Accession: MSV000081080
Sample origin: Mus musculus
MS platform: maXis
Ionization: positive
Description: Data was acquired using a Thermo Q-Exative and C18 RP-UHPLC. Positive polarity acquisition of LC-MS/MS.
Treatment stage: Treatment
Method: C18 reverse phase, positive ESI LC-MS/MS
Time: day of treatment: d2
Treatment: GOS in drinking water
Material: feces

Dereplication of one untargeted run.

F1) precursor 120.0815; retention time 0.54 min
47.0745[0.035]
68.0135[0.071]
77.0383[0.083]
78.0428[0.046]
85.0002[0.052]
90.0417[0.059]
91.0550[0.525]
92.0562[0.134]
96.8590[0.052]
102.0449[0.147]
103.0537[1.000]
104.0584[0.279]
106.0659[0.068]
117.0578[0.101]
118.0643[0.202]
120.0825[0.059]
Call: Composition C8H10N+; not identified further.
Annotated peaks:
  77.0383: C6H5+ (loss of C2H5N)
  91.0550: C7H7+ (loss of CH3N)
  103.0537: C8H7+ (loss of NH3)
  106.0659: C7H8N+ (loss of CH2)

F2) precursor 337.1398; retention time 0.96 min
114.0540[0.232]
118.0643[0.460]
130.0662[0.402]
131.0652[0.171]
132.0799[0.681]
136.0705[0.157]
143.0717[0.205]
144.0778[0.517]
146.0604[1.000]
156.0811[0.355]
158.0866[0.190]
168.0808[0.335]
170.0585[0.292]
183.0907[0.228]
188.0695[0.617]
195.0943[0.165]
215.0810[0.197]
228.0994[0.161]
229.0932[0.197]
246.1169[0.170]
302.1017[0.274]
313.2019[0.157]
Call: Ion C16H21N2O6+, likely [M+H]+ of C16H20N2O6; structure open.
Annotated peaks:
  114.0540: C5H8NO2+
  118.0643: C8H8N+
  130.0662: C9H8N+
  132.0799: C9H10N+
  146.0604: C9H8NO+
  156.0811: C11H10N+
  168.0808: C12H10N+
  183.0907: C12H11N2+
  188.0695: C11H10NO2+
  215.0810: C12H11N2O2+
  302.1017: C16H16NO5+ (loss of H2O + NH3)
Structure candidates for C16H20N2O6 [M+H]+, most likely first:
  NC(Cc1cn(C2OCC(O)C(O)C2O)c2ccccc12)C(=O)O 11%
  NC(Cc1cn(C2OC(CO)C(O)C2O)c2ccccc12)C(=O)O (in silico) 9%
  O=C(O)C1Cc2c([nH]c3ccccc23)C(C(O)C(O)C(O)CO)N1 8%
  NC(Cc1c(C2OCC(O)C(O)C2O)[nH]c2ccccc12)C(=O)O 7%
  other 65%

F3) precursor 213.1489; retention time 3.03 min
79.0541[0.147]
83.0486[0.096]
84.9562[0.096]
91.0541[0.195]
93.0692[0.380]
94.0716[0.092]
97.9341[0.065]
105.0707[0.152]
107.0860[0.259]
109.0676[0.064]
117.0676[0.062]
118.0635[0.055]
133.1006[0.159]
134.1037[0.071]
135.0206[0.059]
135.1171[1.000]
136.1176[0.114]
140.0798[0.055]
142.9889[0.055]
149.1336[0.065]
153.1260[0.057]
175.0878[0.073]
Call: Composition C12H21O3+; not identified further.
Annotated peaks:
  79.0541: C6H7+
  83.0486: C5H7O+
  91.0541: C7H7+
  93.0692: C7H9+
  105.0707: C8H9+
  107.0860: C8H11+
  133.1006: C10H13+ (loss of C2H8O3)
  135.1171: C10H15+ (loss of C2H6O3)
  149.1336: C11H17+ (loss of CH2O2 + H2O)
Structure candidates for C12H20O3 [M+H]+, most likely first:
  Dihydrojasmonic Acid, CCCCCC1C(=O)CCC1CC(=O)O 18%
  other 82%

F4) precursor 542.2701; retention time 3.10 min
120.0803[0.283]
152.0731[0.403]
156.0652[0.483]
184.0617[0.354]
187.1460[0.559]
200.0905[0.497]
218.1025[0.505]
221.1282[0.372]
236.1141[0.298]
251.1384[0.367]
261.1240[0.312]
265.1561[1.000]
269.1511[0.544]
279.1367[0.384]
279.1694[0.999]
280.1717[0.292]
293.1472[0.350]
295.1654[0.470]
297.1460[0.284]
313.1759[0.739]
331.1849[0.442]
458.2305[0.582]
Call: Ion C25H40N3O10+, likely [M+H]+ of C25H39N3O10; structure open. Likely class: Carboxylic acids and derivatives.
Annotated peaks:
  120.0803: C8H10N+
  156.0652: C7H10NO3+
  184.0617: C8H10NO4+
  200.0905: C9H14NO4+
  218.1025: C9H16NO5+
  221.1282: C12H17N2O2+
  236.1141: C9H18NO6+
  251.1384: C13H19N2O3+
  261.1240: C14H17N2O3+
  265.1561: C14H21N2O3+
  269.1511: C13H21N2O4+
  279.1367: C19H19O2+
  279.1694: C15H23N2O3+
  295.1654: C15H23N2O4+
  313.1759: C15H25N2O5+
  331.1849: C15H27N2O6+
  458.2305: C24H32N3O6+ (loss of CH8O4)
Structure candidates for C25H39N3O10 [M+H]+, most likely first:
  CC(C)CC(NC(=O)C(NCC(=O)C(O)C(O)C(O)CO)C(C)O)C(=O)NC(Cc1ccccc1)C(=O)O (in silico) 18%
  CCC(C)C(NC(=O)C(NCC(=O)C(O)C(O)C(O)CO)C(C)O)C(=O)NC(Cc1ccccc1)C(=O)O (in silico) 3%
  other 79%

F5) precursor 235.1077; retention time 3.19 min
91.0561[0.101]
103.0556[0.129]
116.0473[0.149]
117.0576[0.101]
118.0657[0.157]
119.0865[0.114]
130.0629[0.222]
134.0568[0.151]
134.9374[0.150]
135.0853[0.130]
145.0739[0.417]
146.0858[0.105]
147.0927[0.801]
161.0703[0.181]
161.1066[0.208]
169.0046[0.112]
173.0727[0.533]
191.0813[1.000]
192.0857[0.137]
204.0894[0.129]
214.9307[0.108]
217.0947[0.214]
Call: Ion C12H15N2O3+, likely [M+H]+ of C12H14N2O3; structure open.
Annotated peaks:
  118.0657: C8H8N+
  119.0865: C9H11+
  147.0927: C9H11N2+ (loss of C3H4O3)
  161.0703: C9H9N2O+ (loss of C3H6O2)
  161.1066: C10H13N2+ (loss of C2H2O3)
  191.0813: C10H11N2O2+ (loss of C2H4O)
Structure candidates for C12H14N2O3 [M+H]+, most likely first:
  6-methyl-4-morpholin-4-yl-1H-furo[3,4-c]pyridin-3-one, Cc1cc2c(c(N3CCOCC3)n1)C(=O)OC2 18%
  4-(2-hydroxyethyl)-6,7-dimethyl-1H-quinoxaline-2,3-dione, Cc1cc2[nH]c(=O)c(=O)n(CCO)c2cc1C 8%
  CC1(C)OC(=O)c2c1ccnc2N1CC(O)C1 (in silico) 4%
  other 70%

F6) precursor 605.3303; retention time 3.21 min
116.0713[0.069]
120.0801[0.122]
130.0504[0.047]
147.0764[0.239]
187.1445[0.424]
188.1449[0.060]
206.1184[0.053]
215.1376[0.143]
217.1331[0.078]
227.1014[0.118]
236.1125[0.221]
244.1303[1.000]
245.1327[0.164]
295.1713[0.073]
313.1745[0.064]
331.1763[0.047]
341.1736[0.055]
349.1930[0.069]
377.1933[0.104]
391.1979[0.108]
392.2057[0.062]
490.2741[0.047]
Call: Ion C29H45N6O8+, likely [M+H]+ of C29H44N6O8; structure open. Likely class: Polypeptides.
Annotated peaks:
  116.0713: C5H10NO2+
  120.0801: C8H10N+
  130.0504: C5H8NO3+
  147.0764: C5H11N2O3+
  187.1445: C9H19N2O2+
  188.1449: C13H18N+
  206.1184: C12H16NO2+
  217.1331: C13H17N2O+
  227.1014: C10H15N2O4+
  391.1979: C19H27N4O5+
Structure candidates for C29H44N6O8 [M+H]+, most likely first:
  CCC(C)C(NC(=O)C(N)C(C)O)C(=O)NC(Cc1ccccc1)C(=O)N1CCCC1C(=O)NC(CCC(N)=O)C(=O)O (in silico) 11%
  other 89%

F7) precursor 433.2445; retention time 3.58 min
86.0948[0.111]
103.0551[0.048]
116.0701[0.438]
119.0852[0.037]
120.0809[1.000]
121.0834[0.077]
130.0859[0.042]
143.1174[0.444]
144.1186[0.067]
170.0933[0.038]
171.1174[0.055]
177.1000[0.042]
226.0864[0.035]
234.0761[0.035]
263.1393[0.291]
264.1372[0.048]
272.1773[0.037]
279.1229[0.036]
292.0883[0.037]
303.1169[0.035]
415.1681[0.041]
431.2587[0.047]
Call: Ion C22H33N4O5+, likely [M+H]+ of C22H32N4O5; structure open.
Annotated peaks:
  103.0551: C8H7+
  116.0701: C5H10NO2+
  120.0809: C8H10N+
  130.0859: C6H12NO2+
  143.1174: C7H15N2O+
  171.1174: C13H15+
  263.1393: C14H19N2O3+

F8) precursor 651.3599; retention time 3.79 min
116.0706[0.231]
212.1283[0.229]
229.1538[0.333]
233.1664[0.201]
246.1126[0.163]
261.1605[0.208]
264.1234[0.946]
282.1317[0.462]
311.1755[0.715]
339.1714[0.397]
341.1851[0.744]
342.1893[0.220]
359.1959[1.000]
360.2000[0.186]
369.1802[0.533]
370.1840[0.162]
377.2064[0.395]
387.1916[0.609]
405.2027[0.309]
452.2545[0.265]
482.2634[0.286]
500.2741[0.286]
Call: Ion C32H51N4O10+, likely [M+H]+ of C32H50N4O10; structure open. Likely class: Carboxylic acids and derivatives.
Annotated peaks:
  116.0706: C5H10NO2+
  212.1283: C11H18NO3+
  229.1538: C11H21N2O3+
  233.1664: C14H21N2O+
  246.1126: C14H16NO3+
  261.1605: C15H21N2O2+
  264.1234: C14H18NO4+
  311.1755: C19H23N2O2+
  339.1714: C20H23N2O3+
  341.1851: C20H25N2O3+
  359.1959: C20H27N2O4+
  369.1802: C21H25N2O4+
  377.2064: C20H29N2O5+
  387.1916: C21H27N2O5+
  405.2027: C21H29N2O6+
  500.2741: C27H38N3O6+
Structure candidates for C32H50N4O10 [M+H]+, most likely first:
  CC(C)CC(NC(=O)C(Cc1ccccc1)NCC(=O)C(O)C(O)C(O)CO)C(=O)NC(CC(C)C)C(=O)N1CCCC1C(=O)O (in silico) 18%
  other 82%

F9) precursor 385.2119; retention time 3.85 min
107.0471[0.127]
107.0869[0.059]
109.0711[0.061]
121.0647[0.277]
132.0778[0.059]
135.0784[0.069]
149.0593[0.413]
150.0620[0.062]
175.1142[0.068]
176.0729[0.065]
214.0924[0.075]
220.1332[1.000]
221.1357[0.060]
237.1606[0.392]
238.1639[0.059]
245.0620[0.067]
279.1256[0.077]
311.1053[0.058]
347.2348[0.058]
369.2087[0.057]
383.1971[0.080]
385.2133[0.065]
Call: Composition C22H29N2O4+; not identified further.
Annotated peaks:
  121.0647: C8H9O+
  149.0593: C9H9O2+
  220.1332: C13H18NO2+
  237.1606: C13H21N2O2+
  385.2133: C22H29N2O4+ precursor

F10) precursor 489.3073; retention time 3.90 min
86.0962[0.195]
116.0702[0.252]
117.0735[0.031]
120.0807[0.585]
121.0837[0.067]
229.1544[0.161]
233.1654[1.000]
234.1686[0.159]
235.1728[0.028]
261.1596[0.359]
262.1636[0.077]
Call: Composition C26H41N4O5+; not identified further. Likely class: Polypeptides.
Annotated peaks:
  86.0962: C5H12N+
  116.0702: C5H10NO2+
  120.0807: C8H10N+
  229.1544: C11H21N2O3+
  233.1654: C14H21N2O+
  261.1596: C15H21N2O2+

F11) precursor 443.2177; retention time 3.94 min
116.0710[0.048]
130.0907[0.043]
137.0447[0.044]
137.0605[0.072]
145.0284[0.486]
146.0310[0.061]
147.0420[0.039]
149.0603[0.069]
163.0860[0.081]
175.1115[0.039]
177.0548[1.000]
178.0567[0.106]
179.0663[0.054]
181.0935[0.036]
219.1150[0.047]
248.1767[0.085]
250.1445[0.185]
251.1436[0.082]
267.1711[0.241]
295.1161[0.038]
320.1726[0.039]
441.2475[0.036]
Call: Composition C24H31N2O6+; not identified further. Likely class: Cinnamic acids and derivatives.
Annotated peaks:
  116.0710: C5H10NO2+
  137.0447: C4H9O5+
  137.0605: C8H9O2+
  145.0284: C9H5O2+
  149.0603: C9H9O2+
  163.0860: C9H11N2O+
  177.0548: C10H9O3+
  179.0663: C5H11N2O5+
  219.1150: C17H15+
  250.1445: C14H20NO3+
  251.1436: C18H19O+
  267.1711: C14H23N2O3+

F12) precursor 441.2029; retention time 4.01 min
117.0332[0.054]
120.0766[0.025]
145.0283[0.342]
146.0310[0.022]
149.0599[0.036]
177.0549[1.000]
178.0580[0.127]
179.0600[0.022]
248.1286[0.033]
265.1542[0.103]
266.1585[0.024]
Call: Formula C24H28N2O6, ion [M+H]+. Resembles Diferuloyl putrescine (COc1cc(C=CC(=O)NCCCCNC(=O)C=Cc2ccc(O)c(OC)c2)ccc1O) but not peak for peak; possibly an isomer. Compound class: Benzenoids > Phenols.
Annotated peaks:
  117.0332: C8H5O+
  145.0283: C9H5O2+
  149.0599: C9H9O2+
  177.0549: C10H9O3+
  248.1286: C14H18NO3+
  265.1542: C14H21N2O3+

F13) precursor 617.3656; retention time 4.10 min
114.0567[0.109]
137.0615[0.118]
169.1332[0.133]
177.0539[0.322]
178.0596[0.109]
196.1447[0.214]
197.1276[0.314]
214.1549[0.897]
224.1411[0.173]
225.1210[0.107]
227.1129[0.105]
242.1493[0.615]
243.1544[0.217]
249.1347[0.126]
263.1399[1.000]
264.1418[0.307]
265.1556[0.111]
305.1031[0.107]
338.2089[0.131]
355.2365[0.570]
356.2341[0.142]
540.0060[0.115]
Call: Ion C31H49N6O7+, likely [M+H]+ of C31H48N6O7; structure open. Likely class: Polypeptides.
Annotated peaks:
  169.1332: C9H17N2O+
  177.0539: C10H9O3+
  196.1447: C10H18N3O+
  197.1276: C10H17N2O2+
  214.1549: C10H20N3O2+
  242.1493: C11H20N3O3+
  263.1399: C14H19N2O3+
  265.1556: C14H21N2O3+
  356.2341: C21H30N3O2+

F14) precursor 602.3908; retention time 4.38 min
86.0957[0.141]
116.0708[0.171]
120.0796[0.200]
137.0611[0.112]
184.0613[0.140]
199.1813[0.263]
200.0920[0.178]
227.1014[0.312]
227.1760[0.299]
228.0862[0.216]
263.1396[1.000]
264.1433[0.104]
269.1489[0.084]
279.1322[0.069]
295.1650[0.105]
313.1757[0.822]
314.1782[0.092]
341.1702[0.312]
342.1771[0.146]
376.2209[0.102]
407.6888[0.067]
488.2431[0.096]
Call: Ion C32H52N5O6+, likely [M+H]+ of C32H51N5O6; structure open. Likely class: Polypeptides.
Annotated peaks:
  86.0957: C5H12N+
  116.0708: C5H10NO2+
  120.0796: C8H10N+
  199.1813: C11H23N2O+
  227.1014: C10H15N2O4+
  227.1760: C12H23N2O2+
  263.1396: C14H19N2O3+
  269.1489: C13H21N2O4+
  295.1650: C15H23N2O4+
  313.1757: C15H25N2O5+
  341.1702: C16H25N2O6+
  342.1771: C14H24N5O5+

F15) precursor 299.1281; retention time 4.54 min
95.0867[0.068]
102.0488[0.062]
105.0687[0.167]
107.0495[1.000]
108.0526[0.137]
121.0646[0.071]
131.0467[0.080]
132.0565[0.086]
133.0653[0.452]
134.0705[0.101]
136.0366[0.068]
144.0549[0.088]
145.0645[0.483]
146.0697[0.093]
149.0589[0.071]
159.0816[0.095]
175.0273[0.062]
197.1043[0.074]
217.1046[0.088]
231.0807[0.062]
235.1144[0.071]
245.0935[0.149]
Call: Composition C18H19O4+; not identified further.
Annotated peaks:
  95.0867: C7H11+
  105.0687: C8H9+
  107.0495: C7H7O+
  121.0646: C8H9O+
  133.0653: C9H9O+
  145.0645: C10H9O+
  149.0589: C9H9O2+
  159.0816: C11H11O+
  231.0807: C17H11O+ (loss of CH8O3)
Structure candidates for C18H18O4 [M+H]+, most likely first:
  Enterolactone, O=C1OCC(Cc2cccc(O)c2)C1Cc1cccc(O)c1 26%
  3,4-bis[(4-hydroxyphenyl)methyl]oxolan-2-one, O=C1OCC(Cc2ccc(O)cc2)C1Cc1ccc(O)cc1 4%
  other 70%

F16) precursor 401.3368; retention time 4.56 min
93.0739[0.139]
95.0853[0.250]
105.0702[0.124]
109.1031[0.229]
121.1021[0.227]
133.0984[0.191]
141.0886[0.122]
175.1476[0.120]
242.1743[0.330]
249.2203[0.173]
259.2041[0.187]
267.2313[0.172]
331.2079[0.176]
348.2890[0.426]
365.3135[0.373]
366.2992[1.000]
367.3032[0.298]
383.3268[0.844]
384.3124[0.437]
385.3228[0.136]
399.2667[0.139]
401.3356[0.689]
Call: Ion C22H45N2O4+, likely [M+H]+ of C22H44N2O4; structure open.
Annotated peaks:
  95.0853: C7H11+
  105.0702: C8H9+
  121.1021: C9H13+
  133.0984: C5H13N2O2+
  175.1476: C13H19+
  242.1743: C13H24NO3+
  267.2313: C17H31O2+
  348.2890: C22H38NO2+ (loss of 2 H2O + NH3)
  365.3135: C22H41N2O2+ (loss of 2 H2O)
  366.2992: C22H40NO3+ (loss of H2O + NH3)
  383.3268: C22H43N2O3+ (loss of H2O)
  384.3124: C22H42NO4+ (loss of NH3)
  401.3356: C22H45N2O4+ precursor

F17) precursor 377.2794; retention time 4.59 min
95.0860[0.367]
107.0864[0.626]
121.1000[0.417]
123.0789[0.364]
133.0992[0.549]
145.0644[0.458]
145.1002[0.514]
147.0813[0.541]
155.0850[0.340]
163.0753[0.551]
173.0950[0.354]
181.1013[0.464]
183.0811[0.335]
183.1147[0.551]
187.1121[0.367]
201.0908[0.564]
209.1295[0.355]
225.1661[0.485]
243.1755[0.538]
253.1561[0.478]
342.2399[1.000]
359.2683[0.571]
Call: Ion formula probably C22H37N2O3+.
Annotated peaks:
  95.0860: C7H11+
  107.0864: C8H11+
  121.1000: C9H13+
  145.0644: C10H9O+
  145.1002: C11H13+
  147.0813: C10H11O+
  155.0850: C12H11+
  163.0753: C10H11O2+
  173.0950: C12H13O+
  181.1013: C14H13+
  183.0811: C13H11O+
  187.1121: C13H15O+
  201.0908: C13H13O2+
  209.1295: C11H17N2O2+
  243.1755: C17H23O+
  253.1561: C13H21N2O3+
  342.2399: C22H32NO2+ (loss of H2O + NH3)
  359.2683: C22H35N2O2+ (loss of H2O)
Structure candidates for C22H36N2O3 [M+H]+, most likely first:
  CC(=NO)C1CCC2C3CCC4CC(=NO)CCC4(C)C3C(C)(O)CC12C 14%
  other 86%

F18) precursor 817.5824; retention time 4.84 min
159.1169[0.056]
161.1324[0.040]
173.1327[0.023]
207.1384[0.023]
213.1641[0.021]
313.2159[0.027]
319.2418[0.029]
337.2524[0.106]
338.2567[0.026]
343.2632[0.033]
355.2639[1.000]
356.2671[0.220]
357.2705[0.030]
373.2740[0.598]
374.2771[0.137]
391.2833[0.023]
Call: Composition C48H81O10+; not identified further. Likely class: Steroids and steroid derivatives.
Annotated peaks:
  159.1169: C12H15+
  161.1324: C12H17+
  337.2524: C24H33O+
  355.2639: C24H35O2+
  373.2740: C24H37O3+
Structure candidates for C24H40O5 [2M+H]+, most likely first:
  cholic acid, CC(CCC(=O)O)C1CCC2C3C(O)CC4CC(O)CCC4(C)C3CC(O)C12C 30%
  other 70%

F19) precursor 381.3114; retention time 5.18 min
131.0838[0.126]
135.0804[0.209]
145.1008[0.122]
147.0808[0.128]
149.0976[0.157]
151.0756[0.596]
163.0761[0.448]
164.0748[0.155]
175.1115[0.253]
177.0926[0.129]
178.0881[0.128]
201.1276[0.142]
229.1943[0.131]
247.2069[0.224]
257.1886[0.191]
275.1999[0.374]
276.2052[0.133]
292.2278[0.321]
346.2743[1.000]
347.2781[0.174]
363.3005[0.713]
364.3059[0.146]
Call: Ion formula probably C22H41N2O3+.
Annotated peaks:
  135.0804: C9H11O+
  145.1008: C11H13+
  147.0808: C10H11O+
  151.0756: C9H11O2+
  163.0761: C10H11O2+
  175.1115: C12H15O+
  201.1276: C14H17O+
  247.2069: C17H27O+
  292.2278: C18H30NO2+ (loss of C4H11NO)
  346.2743: C22H36NO2+ (loss of H2O + NH3)
  363.3005: C22H39N2O2+ (loss of H2O)

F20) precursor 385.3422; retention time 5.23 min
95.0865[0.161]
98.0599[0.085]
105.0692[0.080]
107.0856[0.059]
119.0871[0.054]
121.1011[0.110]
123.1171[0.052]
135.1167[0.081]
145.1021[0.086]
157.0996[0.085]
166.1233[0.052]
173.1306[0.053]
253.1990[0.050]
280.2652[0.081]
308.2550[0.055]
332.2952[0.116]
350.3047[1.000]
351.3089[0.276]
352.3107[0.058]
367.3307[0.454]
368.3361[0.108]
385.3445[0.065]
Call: Ion formula probably C22H45N2O3+.
Annotated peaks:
  95.0865: C7H11+
  98.0599: C5H8NO+
  105.0692: C8H9+
  107.0856: C8H11+
  121.1011: C9H13+
  123.1171: C9H15+
  135.1167: C10H15+
  145.1021: C11H13+
  166.1233: C10H16NO+
  280.2652: C18H34NO+
  332.2952: C22H38NO+ (loss of 2 H2O + NH3)
  350.3047: C22H40NO2+ (loss of H2O + NH3)
  367.3307: C22H43N2O2+ (loss of H2O)
  385.3445: C22H45N2O3+ precursor

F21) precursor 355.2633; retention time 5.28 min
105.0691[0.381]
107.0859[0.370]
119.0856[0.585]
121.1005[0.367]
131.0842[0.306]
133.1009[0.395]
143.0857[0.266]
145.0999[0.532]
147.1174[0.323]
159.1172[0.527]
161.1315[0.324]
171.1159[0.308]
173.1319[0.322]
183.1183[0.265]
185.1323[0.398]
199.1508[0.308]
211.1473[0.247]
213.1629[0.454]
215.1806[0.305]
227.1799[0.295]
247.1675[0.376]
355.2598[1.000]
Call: Composition C24H35O2+; not identified further. Likely class: Steroids and steroid derivatives.
Annotated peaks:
  105.0691: C8H9+
  107.0859: C8H11+
  119.0856: C9H11+
  121.1005: C9H13+
  131.0842: C10H11+
  133.1009: C10H13+
  143.0857: C11H11+
  145.0999: C11H13+
  147.1174: C11H15+
  159.1172: C12H15+
  161.1315: C12H17+
  171.1159: C13H15+
  173.1319: C13H17+
  183.1183: C14H15+
  185.1323: C14H17+
  211.1473: C16H19+
  213.1629: C16H21+
  215.1806: C16H23+
  227.1799: C17H23+
  247.1675: C16H23O2+
  355.2598: C24H35O2+ precursor

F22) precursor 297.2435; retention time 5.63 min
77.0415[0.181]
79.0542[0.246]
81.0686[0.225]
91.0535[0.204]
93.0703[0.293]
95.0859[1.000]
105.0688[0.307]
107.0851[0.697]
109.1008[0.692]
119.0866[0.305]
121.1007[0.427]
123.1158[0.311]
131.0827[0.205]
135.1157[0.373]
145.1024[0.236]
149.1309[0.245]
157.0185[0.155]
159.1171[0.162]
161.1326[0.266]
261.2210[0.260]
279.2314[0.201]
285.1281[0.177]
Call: Composition C18H33O3+; not identified further.
Annotated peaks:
  79.0542: C6H7+
  81.0686: C6H9+
  91.0535: C7H7+
  93.0703: C7H9+
  95.0859: C7H11+
  105.0688: C8H9+
  107.0851: C8H11+
  109.1008: C8H13+
  119.0866: C9H11+
  121.1007: C9H13+
  123.1158: C9H15+
  135.1157: C10H15+
  145.1024: C11H13+
  159.1171: C12H15+
  161.1326: C12H17+
  261.2210: C18H29O+ (loss of 2 H2O)
  279.2314: C18H31O2+ (loss of H2O)

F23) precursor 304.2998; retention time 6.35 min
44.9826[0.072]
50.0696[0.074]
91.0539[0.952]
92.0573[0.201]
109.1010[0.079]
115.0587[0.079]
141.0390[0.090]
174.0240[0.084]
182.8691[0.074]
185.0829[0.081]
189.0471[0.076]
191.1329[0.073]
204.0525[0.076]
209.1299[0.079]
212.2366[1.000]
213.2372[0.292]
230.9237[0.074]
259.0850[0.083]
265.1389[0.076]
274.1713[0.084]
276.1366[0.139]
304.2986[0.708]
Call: Composition C21H38N+; not identified further. Likely class: Benzene and substituted derivatives.
Annotated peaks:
  91.0539: C7H7+
  109.1010: C8H13+
  212.2366: C14H30N+ (loss of C7H8)
  304.2986: C21H38N+ precursor

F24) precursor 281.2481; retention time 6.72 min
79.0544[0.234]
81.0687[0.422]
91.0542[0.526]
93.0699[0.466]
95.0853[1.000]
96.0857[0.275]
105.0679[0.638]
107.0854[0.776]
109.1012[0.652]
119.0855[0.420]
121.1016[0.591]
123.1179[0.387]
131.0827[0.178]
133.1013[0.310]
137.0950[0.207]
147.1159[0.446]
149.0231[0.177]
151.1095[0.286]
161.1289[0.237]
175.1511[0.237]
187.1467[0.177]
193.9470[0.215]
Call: Composition C18H33O2+; not identified further. Likely class: Fatty Acyls.
Annotated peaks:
  79.0544: C6H7+
  81.0687: C6H9+
  91.0542: C7H7+
  93.0699: C7H9+
  95.0853: C7H11+
  107.0854: C8H11+
  109.1012: C8H13+
  119.0855: C9H11+
  121.1016: C9H13+
  123.1179: C9H15+
  133.1013: C10H13+
  137.0950: C9H13O+
  147.1159: C11H15+

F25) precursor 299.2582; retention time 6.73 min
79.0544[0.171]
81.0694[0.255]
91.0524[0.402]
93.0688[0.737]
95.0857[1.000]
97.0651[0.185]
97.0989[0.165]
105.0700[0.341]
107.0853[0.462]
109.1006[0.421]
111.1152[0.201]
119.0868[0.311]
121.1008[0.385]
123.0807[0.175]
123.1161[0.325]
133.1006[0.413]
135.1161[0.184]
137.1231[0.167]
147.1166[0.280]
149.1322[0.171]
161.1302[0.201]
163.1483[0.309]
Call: Composition C18H35O3+; not identified further.
Annotated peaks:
  79.0544: C6H7+
  81.0694: C6H9+
  93.0688: C7H9+
  95.0857: C7H11+
  97.0651: C6H9O+
  105.0700: C8H9+
  107.0853: C8H11+
  109.1006: C8H13+
  119.0868: C9H11+
  121.1008: C9H13+
  123.0807: C8H11O+
  123.1161: C9H15+
  133.1006: C10H13+
  135.1161: C10H15+
  147.1166: C11H15+
  149.1322: C11H17+
  163.1483: C12H19+
